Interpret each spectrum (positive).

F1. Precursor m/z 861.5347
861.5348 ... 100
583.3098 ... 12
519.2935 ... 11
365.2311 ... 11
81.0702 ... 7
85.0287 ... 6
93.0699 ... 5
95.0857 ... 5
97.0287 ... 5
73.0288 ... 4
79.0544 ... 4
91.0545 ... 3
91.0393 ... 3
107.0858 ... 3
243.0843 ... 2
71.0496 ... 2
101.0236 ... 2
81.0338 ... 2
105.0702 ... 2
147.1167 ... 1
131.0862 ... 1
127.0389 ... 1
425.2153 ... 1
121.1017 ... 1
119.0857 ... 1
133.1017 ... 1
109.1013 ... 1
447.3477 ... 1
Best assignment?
C46H78NaO13+; most likely C46H78O13 as [M+Na]+. No structure assigned. Estimated probability 0.93. Observed at 817 s.
Peaks: m/z 71.0496 C4H7O+ | m/z 73.0288 C3H5O2+ | m/z 79.0544 C6H7+ | m/z 81.0338 C5H5O+ | m/z 81.0702 C6H9+ | m/z 85.0287 C4H5O2+ | m/z 91.0393 C3H7O3+ | m/z 91.0545 C7H7+ | m/z 93.0699 C7H9+ | m/z 95.0857 C7H11+ | m/z 97.0287 C5H5O2+ | m/z 101.0236 C4H5O3+ | m/z 105.0702 C8H9+ | m/z 107.0858 C8H11+ | m/z 109.1013 C8H13+ | m/z 119.0857 C9H11+ | m/z 121.1017 C9H13+ | m/z 127.0389 C6H7O3+ | m/z 131.0862 C10H11+ | m/z 133.1017 C10H13+ | m/z 147.1167 C11H15+ | m/z 243.0843 C9H16NaO6+ | m/z 425.2153 C20H34NaO8+ | m/z 447.3477 C28H47O4+ | m/z 861.5348 precursor

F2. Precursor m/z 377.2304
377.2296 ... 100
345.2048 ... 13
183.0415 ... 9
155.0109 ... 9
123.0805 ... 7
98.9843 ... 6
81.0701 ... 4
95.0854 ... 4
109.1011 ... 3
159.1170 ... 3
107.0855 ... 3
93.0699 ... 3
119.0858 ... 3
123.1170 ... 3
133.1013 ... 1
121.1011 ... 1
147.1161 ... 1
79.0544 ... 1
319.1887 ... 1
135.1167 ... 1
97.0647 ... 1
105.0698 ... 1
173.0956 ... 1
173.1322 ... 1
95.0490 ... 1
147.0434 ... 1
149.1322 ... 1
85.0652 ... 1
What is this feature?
C20H34NaO5+; most likely C20H34O5 as [M+Na]+. No structure assigned. Estimated probability 0.93. Observed at 764 s.
Peaks: m/z 79.0544 C6H7+ | m/z 81.0701 C6H9+ | m/z 85.0652 C5H9O+ | m/z 93.0699 C7H9+ | m/z 95.0490 C6H7O+ | m/z 95.0854 C7H11+ | m/z 97.0647 C6H9O+ | m/z 105.0698 C8H9+ | m/z 107.0855 C8H11+ | m/z 109.1011 C8H13+ | m/z 119.0858 C9H11+ | m/z 121.1011 C9H13+ | m/z 123.0805 C8H11O+ | m/z 123.1170 C9H15+ | m/z 133.1013 C10H13+ | m/z 135.1167 C10H15+ | m/z 147.0434 C9H7O2+ | m/z 147.1161 C11H15+ | m/z 149.1322 C11H17+ | m/z 159.1170 C12H15+ | m/z 173.0956 C12H13O+ | m/z 173.1322 C13H17+ | m/z 319.1887 C17H28NaO4+ loss of C3H6O | m/z 345.2048 C19H30NaO4+ loss of CH4O | m/z 377.2296 precursor

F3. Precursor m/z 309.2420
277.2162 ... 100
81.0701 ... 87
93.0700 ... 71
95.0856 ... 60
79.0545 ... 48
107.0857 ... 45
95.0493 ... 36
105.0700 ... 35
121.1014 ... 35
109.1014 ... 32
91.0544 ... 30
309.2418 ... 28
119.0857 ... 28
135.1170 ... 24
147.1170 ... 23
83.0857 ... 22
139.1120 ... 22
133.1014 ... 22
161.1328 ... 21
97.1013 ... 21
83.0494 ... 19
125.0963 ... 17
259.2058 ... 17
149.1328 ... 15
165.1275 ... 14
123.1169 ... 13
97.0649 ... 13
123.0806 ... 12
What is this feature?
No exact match. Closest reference: FA 18:3;O2 ([M+H-H2O]+ 293.2111), shifted by +16.0313 (+CH4). That gives C19H33O3+. The scaffold is a hypothesis. Observed at 741 s.
Peaks: m/z 79.0545 C6H7+ | m/z 81.0701 C6H9+ | m/z 83.0494 C5H7O+ | m/z 83.0857 C6H11+ | m/z 91.0544 C7H7+ | m/z 93.0700 C7H9+ | m/z 95.0493 C6H7O+ | m/z 95.0856 C7H11+ | m/z 97.0649 C6H9O+ | m/z 97.1013 C7H13+ | m/z 105.0700 C8H9+ | m/z 107.0857 C8H11+ | m/z 109.1014 C8H13+ | m/z 119.0857 C9H11+ | m/z 121.1014 C9H13+ | m/z 123.0806 C8H11O+ | m/z 123.1169 C9H15+ | m/z 125.0963 C8H13O+ | m/z 133.1014 C10H13+ | m/z 135.1170 C10H15+ | m/z 139.1120 C9H15O+ | m/z 147.1170 C11H15+ | m/z 149.1328 C11H17+ | m/z 161.1328 C12H17+ | m/z 165.1275 C11H17O+ | m/z 309.2418 precursor

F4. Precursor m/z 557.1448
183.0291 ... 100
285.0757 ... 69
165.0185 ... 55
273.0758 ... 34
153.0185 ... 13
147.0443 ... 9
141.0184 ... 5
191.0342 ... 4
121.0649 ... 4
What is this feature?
Ion formula C31H25O10+; adduct and structure open. Estimated probability 0.95. Observed at 739 s.
Peaks: m/z 141.0184 C6H5O4+ | m/z 147.0443 C9H7O2+ | m/z 153.0185 C7H5O4+ | m/z 165.0185 C8H5O4+ | m/z 183.0291 C8H7O5+ | m/z 191.0342 C10H7O4+ | m/z 273.0758 C15H13O5+ | m/z 285.0757 C16H13O5+

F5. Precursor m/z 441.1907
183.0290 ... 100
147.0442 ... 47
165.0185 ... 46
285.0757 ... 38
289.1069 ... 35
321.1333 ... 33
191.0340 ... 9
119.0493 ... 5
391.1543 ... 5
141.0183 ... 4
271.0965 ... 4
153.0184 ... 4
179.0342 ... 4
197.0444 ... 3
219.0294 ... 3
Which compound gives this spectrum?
C25H29O7+; most likely C25H28O7 as [M+H]+. No structure assigned. Estimated probability 0.91. Observed at 652 s.
Peaks: m/z 119.0493 C8H7O+ | m/z 141.0183 C6H5O4+ | m/z 147.0442 C9H7O2+ | m/z 165.0185 C8H5O4+ | m/z 183.0290 C8H7O5+ | m/z 191.0340 C10H7O4+ | m/z 271.0965 C16H15O4+ | m/z 285.0757 C16H13O5+ | m/z 289.1069 C16H17O5+ | m/z 321.1333 C17H21O6+ | m/z 391.1543 C24H23O5+ loss of CH6O2

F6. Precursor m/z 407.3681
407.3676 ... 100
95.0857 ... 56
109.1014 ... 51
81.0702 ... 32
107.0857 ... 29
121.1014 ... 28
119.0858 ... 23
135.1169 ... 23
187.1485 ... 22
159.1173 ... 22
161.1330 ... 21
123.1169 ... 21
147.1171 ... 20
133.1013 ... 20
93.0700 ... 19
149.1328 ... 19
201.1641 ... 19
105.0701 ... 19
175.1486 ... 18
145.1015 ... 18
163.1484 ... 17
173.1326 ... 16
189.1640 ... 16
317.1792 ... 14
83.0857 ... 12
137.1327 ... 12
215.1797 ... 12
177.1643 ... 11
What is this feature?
Ion formula C30H47+; adduct and structure open. Estimated probability 0.97. Observed at 779 s.
Peaks: m/z 81.0702 C6H9+ | m/z 83.0857 C6H11+ | m/z 93.0700 C7H9+ | m/z 95.0857 C7H11+ | m/z 105.0701 C8H9+ | m/z 107.0857 C8H11+ | m/z 109.1014 C8H13+ | m/z 119.0858 C9H11+ | m/z 121.1014 C9H13+ | m/z 123.1169 C9H15+ | m/z 133.1013 C10H13+ | m/z 135.1169 C10H15+ | m/z 137.1327 C10H17+ | m/z 145.1015 C11H13+ | m/z 147.1171 C11H15+ | m/z 149.1328 C11H17+ | m/z 159.1173 C12H15+ | m/z 161.1330 C12H17+ | m/z 163.1484 C12H19+ | m/z 173.1326 C13H17+ | m/z 175.1486 C13H19+ | m/z 177.1643 C13H21+ | m/z 187.1485 C14H19+ | m/z 189.1640 C14H21+ | m/z 201.1641 C15H21+ | m/z 215.1797 C16H23+ | m/z 407.3676 precursor

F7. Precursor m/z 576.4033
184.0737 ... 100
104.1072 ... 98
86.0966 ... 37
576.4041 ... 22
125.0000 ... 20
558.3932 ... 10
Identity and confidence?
LPC 22:2, C30H58NO7P, [M+H]+; lysophosphatidylcholine by its class-specific fragments. Observed at 763 s.
Peaks: m/z 86.0966 C5H12N+ | m/z 104.1072 C5H14NO+ | m/z 125.0000 C2H6O4P+ | m/z 184.0737 C5H15NO4P+ | m/z 558.3932 C30H57NO6P+ loss of H2O | m/z 576.4041 precursor

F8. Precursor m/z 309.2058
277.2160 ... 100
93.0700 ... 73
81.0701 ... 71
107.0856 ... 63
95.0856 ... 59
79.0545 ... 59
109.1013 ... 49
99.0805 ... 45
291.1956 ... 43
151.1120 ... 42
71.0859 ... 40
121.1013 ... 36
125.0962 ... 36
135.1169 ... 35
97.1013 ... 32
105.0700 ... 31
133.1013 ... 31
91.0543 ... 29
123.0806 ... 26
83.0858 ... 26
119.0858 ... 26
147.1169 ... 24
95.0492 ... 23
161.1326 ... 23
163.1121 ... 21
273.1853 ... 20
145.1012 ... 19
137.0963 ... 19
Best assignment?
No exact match. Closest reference: FA 18:3;O ([M+H]+ 295.2268), shifted by +13.9793 (+O -H2). So [M+H]+ of C18H28O4. Suggests CH2 oxidized to a carbonyl. The formula is firmer than the structure. Observed at 700 s.
Peaks: m/z 71.0859 C5H11+ | m/z 79.0545 C6H7+ | m/z 81.0701 C6H9+ | m/z 83.0858 C6H11+ | m/z 91.0543 C7H7+ | m/z 93.0700 C7H9+ | m/z 95.0492 C6H7O+ | m/z 95.0856 C7H11+ | m/z 97.1013 C7H13+ | m/z 99.0805 C6H11O+ | m/z 105.0700 C8H9+ | m/z 107.0856 C8H11+ | m/z 109.1013 C8H13+ | m/z 119.0858 C9H11+ | m/z 121.1013 C9H13+ | m/z 123.0806 C8H11O+ | m/z 125.0962 C8H13O+ | m/z 133.1013 C10H13+ | m/z 135.1169 C10H15+ | m/z 137.0963 C9H13O+ | m/z 147.1169 C11H15+ | m/z 151.1120 C10H15O+ | m/z 161.1326 C12H17+ | m/z 163.1121 C11H15O+ | m/z 273.1853 C18H25O2+ loss of 2 H2O | m/z 291.1956 C18H27O3+ loss of H2O

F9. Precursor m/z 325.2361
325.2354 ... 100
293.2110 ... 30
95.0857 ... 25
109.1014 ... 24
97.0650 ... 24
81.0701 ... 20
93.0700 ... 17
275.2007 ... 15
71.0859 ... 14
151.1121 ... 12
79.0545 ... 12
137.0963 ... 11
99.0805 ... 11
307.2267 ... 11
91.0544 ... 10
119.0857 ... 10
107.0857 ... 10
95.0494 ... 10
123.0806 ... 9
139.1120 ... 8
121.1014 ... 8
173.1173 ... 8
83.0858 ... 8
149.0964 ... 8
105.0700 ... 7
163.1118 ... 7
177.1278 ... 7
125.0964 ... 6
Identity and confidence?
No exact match. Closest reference: FA 18:3;O ([M+H]+ 295.2268), shifted by +30.0106 (+CH2O). So [M+H]+ of C19H32O4. The scaffold is a hypothesis. Observed at 667 s.
Peaks: m/z 71.0859 C5H11+ | m/z 79.0545 C6H7+ | m/z 81.0701 C6H9+ | m/z 83.0858 C6H11+ | m/z 91.0544 C7H7+ | m/z 93.0700 C7H9+ | m/z 95.0494 C6H7O+ | m/z 95.0857 C7H11+ | m/z 97.0650 C6H9O+ | m/z 99.0805 C6H11O+ | m/z 105.0700 C8H9+ | m/z 107.0857 C8H11+ | m/z 109.1014 C8H13+ | m/z 119.0857 C9H11+ | m/z 121.1014 C9H13+ | m/z 123.0806 C8H11O+ | m/z 125.0964 C8H13O+ | m/z 137.0963 C9H13O+ | m/z 139.1120 C9H15O+ | m/z 149.0964 C10H13O+ | m/z 151.1121 C10H15O+ | m/z 163.1118 C11H15O+ | m/z 177.1278 C12H17O+ | m/z 307.2267 C19H31O3+ loss of H2O | m/z 325.2354 precursor

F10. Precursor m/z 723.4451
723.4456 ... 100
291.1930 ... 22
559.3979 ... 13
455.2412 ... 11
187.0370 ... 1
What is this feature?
C41H64NaO9+; most likely C41H64O9 as [M+Na]+. No structure assigned. Estimated probability 0.93. Observed at 817 s.
Peaks: m/z 291.1930 C16H28NaO3+ | m/z 455.2412 C25H36NaO6+ | m/z 723.4456 precursor

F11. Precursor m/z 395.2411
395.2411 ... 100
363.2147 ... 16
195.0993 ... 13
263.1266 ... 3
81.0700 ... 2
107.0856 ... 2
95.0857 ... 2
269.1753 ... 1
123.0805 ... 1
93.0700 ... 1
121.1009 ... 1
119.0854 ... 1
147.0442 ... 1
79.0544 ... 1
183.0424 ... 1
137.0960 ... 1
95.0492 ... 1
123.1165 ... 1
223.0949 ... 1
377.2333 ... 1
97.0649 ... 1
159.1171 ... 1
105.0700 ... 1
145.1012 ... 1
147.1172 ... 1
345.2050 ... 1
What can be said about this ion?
C20H36NaO6+; most likely C20H36O6 as [M+Na]+. No structure assigned. Estimated probability 0.93. Observed at 675 s.
Peaks: m/z 79.0544 C6H7+ | m/z 81.0700 C6H9+ | m/z 93.0700 C7H9+ | m/z 95.0492 C6H7O+ | m/z 95.0857 C7H11+ | m/z 107.0856 C8H11+ | m/z 119.0854 C9H11+ | m/z 121.1009 C9H13+ | m/z 123.0805 C8H11O+ | m/z 123.1165 C9H15+ | m/z 137.0960 C9H13O+ | m/z 147.0442 C9H7O2+ | m/z 195.0993 C9H16NaO3+ | m/z 223.0949 C10H16NaO4+ | m/z 263.1266 C13H20NaO4+ | m/z 269.1753 C15H25O4+ | m/z 363.2147 C19H32NaO5+ loss of CH4O | m/z 395.2411 precursor

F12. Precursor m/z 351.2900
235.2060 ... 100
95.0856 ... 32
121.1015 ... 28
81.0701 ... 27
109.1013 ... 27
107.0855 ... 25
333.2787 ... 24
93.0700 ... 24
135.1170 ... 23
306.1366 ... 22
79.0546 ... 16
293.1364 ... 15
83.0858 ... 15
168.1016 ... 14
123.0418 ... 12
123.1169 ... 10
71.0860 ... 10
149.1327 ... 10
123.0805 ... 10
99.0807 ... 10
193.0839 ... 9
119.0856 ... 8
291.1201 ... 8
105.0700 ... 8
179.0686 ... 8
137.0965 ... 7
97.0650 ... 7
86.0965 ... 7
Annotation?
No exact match. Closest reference: FA 18:3;O ([M+H]+ 295.2268), shifted by +56.0626 (+C4H8). So [M+H]+ of C22H38O3. The scaffold is a hypothesis. Observed at 832 s.
Peaks: m/z 71.0860 C5H11+ | m/z 79.0546 C6H7+ | m/z 81.0701 C6H9+ | m/z 83.0858 C6H11+ | m/z 93.0700 C7H9+ | m/z 95.0856 C7H11+ | m/z 97.0650 C6H9O+ | m/z 99.0807 C6H11O+ | m/z 105.0700 C8H9+ | m/z 107.0855 C8H11+ | m/z 109.1013 C8H13+ | m/z 119.0856 C9H11+ | m/z 121.1015 C9H13+ | m/z 123.1169 C9H15+ | m/z 135.1170 C10H15+ | m/z 137.0965 C9H13O+ | m/z 149.1327 C11H17+ | m/z 235.2060 C16H27O+ | m/z 333.2787 C22H37O2+ loss of H2O

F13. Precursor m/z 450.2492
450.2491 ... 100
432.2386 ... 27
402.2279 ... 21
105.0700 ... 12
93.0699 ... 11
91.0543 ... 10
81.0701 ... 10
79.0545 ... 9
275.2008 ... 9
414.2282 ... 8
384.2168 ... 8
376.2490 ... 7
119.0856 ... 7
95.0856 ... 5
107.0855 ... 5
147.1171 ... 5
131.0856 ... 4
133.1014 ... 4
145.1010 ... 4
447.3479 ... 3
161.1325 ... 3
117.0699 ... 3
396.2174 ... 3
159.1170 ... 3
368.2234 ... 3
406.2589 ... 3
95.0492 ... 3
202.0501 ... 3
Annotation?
C24H36NO7+; most likely C24H35NO7 as [M+H]+. No structure assigned. Estimated probability 0.82. Observed at 676 s.
Peaks: m/z 79.0545 C6H7+ | m/z 81.0701 C6H9+ | m/z 91.0543 C7H7+ | m/z 93.0699 C7H9+ | m/z 95.0492 C6H7O+ | m/z 95.0856 C7H11+ | m/z 105.0700 C8H9+ | m/z 107.0855 C8H11+ | m/z 117.0699 C9H9+ | m/z 119.0856 C9H11+ | m/z 131.0856 C10H11+ | m/z 133.1014 C10H13+ | m/z 145.1010 C11H13+ | m/z 147.1171 C11H15+ | m/z 159.1170 C12H15+ | m/z 161.1325 C12H17+ | m/z 202.0501 C11H8NO3+ | m/z 275.2008 C18H27O2+ | m/z 368.2234 C23H30NO3+ loss of CH6O4 | m/z 376.2490 C22H34NO4+ loss of C2H2O3 | m/z 384.2168 C23H30NO4+ loss of CH6O3 | m/z 396.2174 C24H30NO4+ loss of 3 H2O | m/z 402.2279 C23H32NO5+ loss of CH4O2 | m/z 406.2589 C23H36NO5+ loss of CO2 | m/z 414.2282 C24H32NO5+ loss of 2 H2O | m/z 432.2386 C24H34NO6+ loss of H2O | m/z 450.2491 precursor

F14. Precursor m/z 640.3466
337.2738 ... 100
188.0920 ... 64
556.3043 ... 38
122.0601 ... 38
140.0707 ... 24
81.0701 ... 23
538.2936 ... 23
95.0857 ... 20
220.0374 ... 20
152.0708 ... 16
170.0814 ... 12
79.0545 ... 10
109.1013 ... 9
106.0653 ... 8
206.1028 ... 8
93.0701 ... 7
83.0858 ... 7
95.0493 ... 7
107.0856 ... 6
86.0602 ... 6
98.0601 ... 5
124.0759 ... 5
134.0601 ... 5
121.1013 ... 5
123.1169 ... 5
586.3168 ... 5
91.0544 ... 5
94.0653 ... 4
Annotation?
C29H55NO12P+; most likely C29H54NO12P as [M+H]+. No structure assigned. Estimated probability 0.93. Observed at 708 s.
Peaks: m/z 79.0545 C6H7+ | m/z 81.0701 C6H9+ | m/z 83.0858 C6H11+ | m/z 86.0602 C4H8NO+ | m/z 91.0544 C7H7+ | m/z 93.0701 C7H9+ | m/z 95.0493 C6H7O+ | m/z 95.0857 C7H11+ | m/z 98.0601 C5H8NO+ | m/z 106.0653 C7H8N+ | m/z 107.0856 C8H11+ | m/z 109.1013 C8H13+ | m/z 121.1013 C9H13+ | m/z 122.0601 C7H8NO+ | m/z 123.1169 C9H15+ | m/z 124.0759 C7H10NO+ | m/z 134.0601 C8H8NO+ | m/z 140.0707 C7H10NO2+ | m/z 152.0708 C8H10NO2+ | m/z 170.0814 C8H12NO3+ | m/z 188.0920 C8H14NO4+ | m/z 206.1028 C8H16NO5+ | m/z 220.0374 C7H11NO5P+ | m/z 337.2738 C21H37O3+ | m/z 538.2936 C28H45NO7P+ | m/z 556.3043 C28H47NO8P+ loss of CH8O4 | m/z 586.3168 C29H49NO9P+ loss of 3 H2O
Candidates for C29H54NO12P [M+H]+, with the chance of each: CCCCCC=CCC=CCCCCCCCC(=O)OCC(O)COP(=O)(O)OCCNCC1(O)OCC(O)C(O)C1O, p=39% | CCCCCC=CCC=CCCCCCCCC(=O)OC(CO)COP(=O)(O)OCCNCC1(O)OCC(O)C(O)C1O, p=27% | Hexosyl LPE 18:2, CCCCCC=CCC=CCCCCCCCC(=O)OC(CO)COP(=O)(O)OCCNC1OC(CO)C(O)C(O)C1O, p=6% | none of these, p=28%

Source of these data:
Source: Solanum lycopersicum
MS platform: Q Exactive
Study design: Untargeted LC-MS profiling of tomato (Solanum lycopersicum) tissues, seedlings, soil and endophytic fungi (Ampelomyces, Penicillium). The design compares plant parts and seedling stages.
Run details: material: Core; extract: methanol-water (1:1); method: Scherzo column, positive ESI, Q Exactive
Data set: Tomato Endophyte Positive Mode
